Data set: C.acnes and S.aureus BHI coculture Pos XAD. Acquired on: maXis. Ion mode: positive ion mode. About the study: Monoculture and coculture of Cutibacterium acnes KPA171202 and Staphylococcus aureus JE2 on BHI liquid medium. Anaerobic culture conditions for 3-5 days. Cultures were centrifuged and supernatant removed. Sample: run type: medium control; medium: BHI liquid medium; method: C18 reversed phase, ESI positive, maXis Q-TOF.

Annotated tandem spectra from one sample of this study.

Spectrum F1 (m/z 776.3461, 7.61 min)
136.0753	21	C8H10NO+
159.0760	16	C6H11N2O3+
187.0699	4
197.1281	9	C10H17N2O2+
203.1019	100	C8H15N2O4+
204.1040	8
225.1236	18	C11H17N2O3+
229.1530	10	C11H21N2O3+
294.1417	3
340.1486	11
365.1828	4
366.1637	13
367.1682	3
383.1917	20
384.1968	5
411.1861	73
412.1897	15
413.1932	3
437.1907	3
546.2601	7
547.2546	3
574.2474	11
C35H50N7O13+; most likely C35H49N7O13 as [M+H]+. No structure assigned. Class: Polypeptides. Confidence 0.94.
Possible structures for C35H49N7O13 [M+H]+ (probability): 0.10 CC(C)CC(NC(=O)C1CCC(=O)N1)C(=O)NC(CC(=O)O)C(=O)NC(C)C(=O)NC(Cc1ccc(O)cc1)C(=O)N1CCCC1C(=O)NC(CO)C(=O)O (in silico); 0.90 other

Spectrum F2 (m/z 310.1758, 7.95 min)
95.0230	5	C4H3N2O+
123.0544	5	C6H7N2O+
130.0496	7	C5H8NO3+
138.0911	6	C8H12NO+
151.0491	23	C7H7N2O2+
151.0864	9	C8H11N2O+
165.1021	18	C9H13N2O+
167.1076	5
178.0569	7
179.0802	30	C9H11N2O2+
181.0786	5
193.0961	100	C10H13N2O2+
194.1021	14
197.0890	11
208.1026	7
211.1052	12
234.1295	5
235.1302	5
264.1714	87	C14H22N3O2+ (CH2O2 lost)
265.1660	6
266.1782	5
310.1755	25	C15H24N3O4+ precursor
C15H24N3O4+; most likely C15H23N3O4 as [M+H]+. No structure assigned. Confidence 0.83.

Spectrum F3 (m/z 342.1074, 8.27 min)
130.0523	2
169.0957	2
171.0686	2
181.0743	20	C12H9N2+
182.0801	4
186.1247	2
196.1061	2
199.0859	100	C12H11N2O+
200.0872	14
201.1364	2
209.0694	5	C13H9N2O+
227.0811	25	C13H11N2O2+
228.0867	5
229.0971	2
245.1257	2
296.1506	3
323.1188	2
C17H16N3O5+; most likely C17H15N3O5 as [M+H]+. No structure assigned. Confidence 0.95.
Possible structures for C17H15N3O5 [M+H]+ (probability): 0.22 Cc1nc(C(=O)NC(CC(=O)O)C(=O)O)cc2c1[nH]c1ccccc12 (in silico); 0.78 other

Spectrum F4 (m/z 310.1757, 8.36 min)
96.0806	4	C6H10N+
109.0404	8
120.0795	6
136.0631	9
137.0705	4
148.0737	4
151.0870	5	C8H11N2O+
165.1025	37	C9H13N2O+
167.1160	8
168.0538	6
192.0744	25
193.0665	4
193.0967	100	C10H13N2O2+
194.0977	7
195.1057	3
211.1065	7	C10H15N2O3+ (C5H9NO lost)
221.1166	12	C13H17O3+ (C2H7N3O lost)
222.1247	4
264.1703	99	C14H22N3O2+ (CH2O2 lost)
265.1738	13
292.1597	4
310.1736	26	C15H24N3O4+ precursor
C15H24N3O4+; most likely C15H23N3O4 as [M+H]+. No structure assigned. Class: Carboxylic acids and derivatives. Confidence 0.97.

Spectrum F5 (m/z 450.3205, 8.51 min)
105.0701	14	C8H9+
121.1004	16	C9H13+
133.1016	25	C10H13+
147.1169	27	C11H15+
149.1344	17
158.0797	36	C7H12NO3+
161.1303	27
173.1313	15	C13H17+
175.1481	30	C13H19+
177.1259	21	C12H17O+
189.1647	23
201.1624	69	C15H21+
211.1466	34	C16H19+
213.1630	14	C16H21+
215.1786	44	C16H23+
252.1563	17
254.2045	15
321.2570	52	C24H33+
339.2676	100	C24H35O+
340.2701	22
414.2997	95	C26H40NO3+ (2 H2O lost)
415.3038	31
[M+H]+ of C26H43NO5: Glycoursodeoxycholic acid, CC(CCC(=O)NCC(=O)O)C1CCC2C3C(O)CC4CC(O)CCC4(C)C3CCC12C, or an isomer much like it. Class: Steroids and steroid derivatives. Confidence 0.99.
Possible structures for C26H43NO5 [M+H]+ (probability): 0.41 Glycoursodeoxycholic acid, CC(CCC(=O)NCC(=O)O)C1CCC2C3C(O)CC4CC(O)CCC4(C)C3CCC12C; 0.03 glycodeoxycholic acid, CC(CCC(=O)NCC(=O)O)C1CCC2C3CCC4CC(O)CCC4(C)C3CC(O)C12C; 0.56 other

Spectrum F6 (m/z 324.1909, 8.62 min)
112.1120	7	C7H14N+
130.0485	11	C5H8NO3+
137.1059	17	C8H13N2+
163.0732	7
165.0644	8	C8H9N2O2+
165.1012	32	C9H13N2O+
166.1080	8
167.1130	11
185.0912	16	C8H13N2O3+
185.1650	9	C10H21N2O+
192.0733	12
192.1141	10
193.0977	100	C10H13N2O2+
194.1003	8
210.0526	8
213.0323	7
278.1091	8
278.1866	95	C15H24N3O2+ (CH2O2 lost)
279.1896	8
295.2004	12
322.1014	8
324.1901	55	C16H26N3O4+ precursor
C16H26N3O4+; most likely C16H25N3O4 as [M+H]+. No structure assigned. Confidence 0.81.

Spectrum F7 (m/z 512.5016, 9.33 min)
102.0907	2
169.1314	3
209.1317	2
228.2303	3
229.1509	3
245.1147	5
252.1732	2
255.0958	2
256.2632	100	C16H34NO+
257.2652	22
258.2663	3
274.2723	7	C16H36NO2+
283.2621	85	C18H35O2+
284.2657	13
512.4987	33	C32H66NO3+ precursor
The ion is C32H66NO3+. Confidence 0.94.
